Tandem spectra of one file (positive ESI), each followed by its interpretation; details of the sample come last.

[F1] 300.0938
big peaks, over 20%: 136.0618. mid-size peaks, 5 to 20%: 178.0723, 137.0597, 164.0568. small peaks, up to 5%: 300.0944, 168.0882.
Likely formula C10H13N5O6 ([M+H]+, ion C10H14N5O6+). CE 27.5.
Peak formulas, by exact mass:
- m/z 300.0944 C10H14N5O6+ precursor
- m/z 178.0723 C7H8N5O+
- m/z 168.0882 C6H10N5O+
- m/z 164.0568 C6H6N5O+
- m/z 136.0618 C5H6N5+

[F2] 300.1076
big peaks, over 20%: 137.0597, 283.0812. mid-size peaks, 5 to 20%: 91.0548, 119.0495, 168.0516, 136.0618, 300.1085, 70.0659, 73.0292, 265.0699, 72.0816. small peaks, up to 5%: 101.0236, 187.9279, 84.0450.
Ion formula C13H18NO7+; adduct and structure open. CE 27.5.
Peak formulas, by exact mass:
- m/z 300.1085 C13H18NO7+ precursor
- m/z 283.0812 C13H15O7+
- m/z 137.0597 C8H9O2+
- m/z 119.0495 C8H7O+
- m/z 101.0236 C4H5O3+
- m/z 91.0548 C7H7+
- m/z 84.0450 C4H6NO+
- m/z 73.0292 C3H5O2+
- m/z 72.0816 C4H10N+
- m/z 70.0659 C4H8N+

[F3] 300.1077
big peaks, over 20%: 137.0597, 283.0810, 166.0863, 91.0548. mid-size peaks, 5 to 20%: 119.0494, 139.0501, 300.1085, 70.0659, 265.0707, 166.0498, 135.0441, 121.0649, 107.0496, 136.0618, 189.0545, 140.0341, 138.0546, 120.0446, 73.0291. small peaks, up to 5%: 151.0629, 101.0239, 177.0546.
Ion formula C13H18NO7+; adduct and structure open. CE 27.5.
Peak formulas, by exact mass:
- m/z 300.1085 C13H18NO7+ precursor
- m/z 283.0810 C13H15O7+
- m/z 265.0707 C13H13O6+
- m/z 189.0545 C11H9O3+
- m/z 177.0546 C10H9O3+
- m/z 166.0863 C9H12NO2+
- m/z 166.0498 C8H8NO3+
- m/z 140.0341 C6H6NO3+
- m/z 138.0546 C7H8NO2+
- m/z 137.0597 C8H9O2+
- m/z 135.0441 C8H7O2+
- m/z 121.0649 C8H9O+
- m/z 120.0446 C7H6NO+
- m/z 119.0494 C8H7O+
- m/z 107.0496 C7H7O+
- m/z 101.0239 C4H5O3+
- m/z 91.0548 C7H7+
- m/z 73.0291 C3H5O2+
- m/z 70.0659 C4H8N+

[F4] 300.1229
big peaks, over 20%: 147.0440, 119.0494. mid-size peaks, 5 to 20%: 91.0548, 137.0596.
Ion formula C17H18NO4+; adduct and structure open. CE 27.5.
Peak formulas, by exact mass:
- m/z 147.0440 C9H7O2+
- m/z 137.0596 C8H9O2+
- m/z 119.0494 C8H7O+
- m/z 91.0548 C7H7+

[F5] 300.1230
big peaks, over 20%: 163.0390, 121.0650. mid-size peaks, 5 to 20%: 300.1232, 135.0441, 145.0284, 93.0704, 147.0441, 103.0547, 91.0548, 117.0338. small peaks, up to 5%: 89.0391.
Level 2: n-trans-caffeoyltyramine | C17H17NO4 | [M+H]+ | O=C(C=Cc1ccc(O)c(O)c1)NCCc1ccc(O)cc1. Belongs to Phenylpropanoids and polyketides / Cinnamic acids and derivatives. CE 27.5.
Peak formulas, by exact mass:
- m/z 300.1232 C17H18NO4+ precursor
- m/z 163.0390 C9H7O3+ caffeoyl acylium
- m/z 145.0284 C9H5O2+
- m/z 135.0441 C8H7O2+
- m/z 121.0650 C8H9O+
- m/z 117.0338 C8H5O+
- m/z 103.0547 C8H7+
- m/z 93.0704 C7H9+
- m/z 91.0548 C7H7+ benzyl/tropylium
- m/z 89.0391 C7H5+

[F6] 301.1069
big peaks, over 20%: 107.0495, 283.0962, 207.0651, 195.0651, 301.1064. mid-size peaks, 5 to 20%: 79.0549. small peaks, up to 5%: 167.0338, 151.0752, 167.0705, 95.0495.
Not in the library, but it fragments like 1-(2,6-dimethoxyphenyl)-3-(4-hydroxyphenyl)propan-1-one (COc1cccc(OC)c1C(=O)CCc1ccc(O)cc1) offset by +13.9793 = +O -H2. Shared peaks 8, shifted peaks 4. So [M+H]+ of C17H16O5. The formula is firmer than the structure. CE 27.5.
Peak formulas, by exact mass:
- m/z 301.1064 C17H17O5+ precursor
- m/z 283.0962 C17H15O4+
- m/z 207.0651 C11H11O4+
- m/z 195.0651 C10H11O4+
- m/z 167.0705 C9H11O3+
- m/z 151.0752 C9H11O2+
- m/z 107.0495 C7H7O+
- m/z 95.0495 C6H7O+
- m/z 79.0549 C6H7+

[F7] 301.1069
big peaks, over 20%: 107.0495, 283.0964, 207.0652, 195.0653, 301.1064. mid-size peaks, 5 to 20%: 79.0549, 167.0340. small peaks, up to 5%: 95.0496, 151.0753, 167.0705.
Best formula C17H16O5 as [M+H]+; not identified further. CE 27.5.
Peak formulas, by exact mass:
- m/z 301.1064 C17H17O5+ precursor
- m/z 283.0964 C17H15O4+
- m/z 207.0652 C11H11O4+
- m/z 195.0653 C10H11O4+
- m/z 167.0705 C9H11O3+
- m/z 167.0340 C8H7O4+
- m/z 151.0753 C9H11O2+
- m/z 107.0495 C7H7O+
- m/z 95.0496 C6H7O+
- m/z 79.0549 C6H7+

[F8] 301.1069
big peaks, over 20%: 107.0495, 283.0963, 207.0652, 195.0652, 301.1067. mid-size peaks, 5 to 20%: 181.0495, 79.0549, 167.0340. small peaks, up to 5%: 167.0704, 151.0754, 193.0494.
Likely formula C17H16O5 ([M+H]+, ion C17H17O5+). CE 27.5.
Peak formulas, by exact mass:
- m/z 301.1067 C17H17O5+ precursor
- m/z 283.0963 C17H15O4+
- m/z 207.0652 C11H11O4+
- m/z 195.0652 C10H11O4+
- m/z 193.0494 C10H9O4+
- m/z 181.0495 C9H9O4+
- m/z 167.0704 C9H11O3+
- m/z 167.0340 C8H7O4+
- m/z 151.0754 C9H11O2+
- m/z 107.0495 C7H7O+
- m/z 79.0549 C6H7+

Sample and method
Species named by the depositors: Portulaca oleracea
Mass spectrometer: Q Exactive
Project: Reference metabolome of Portulaca oleracea, several tissues, redundant spectra removed
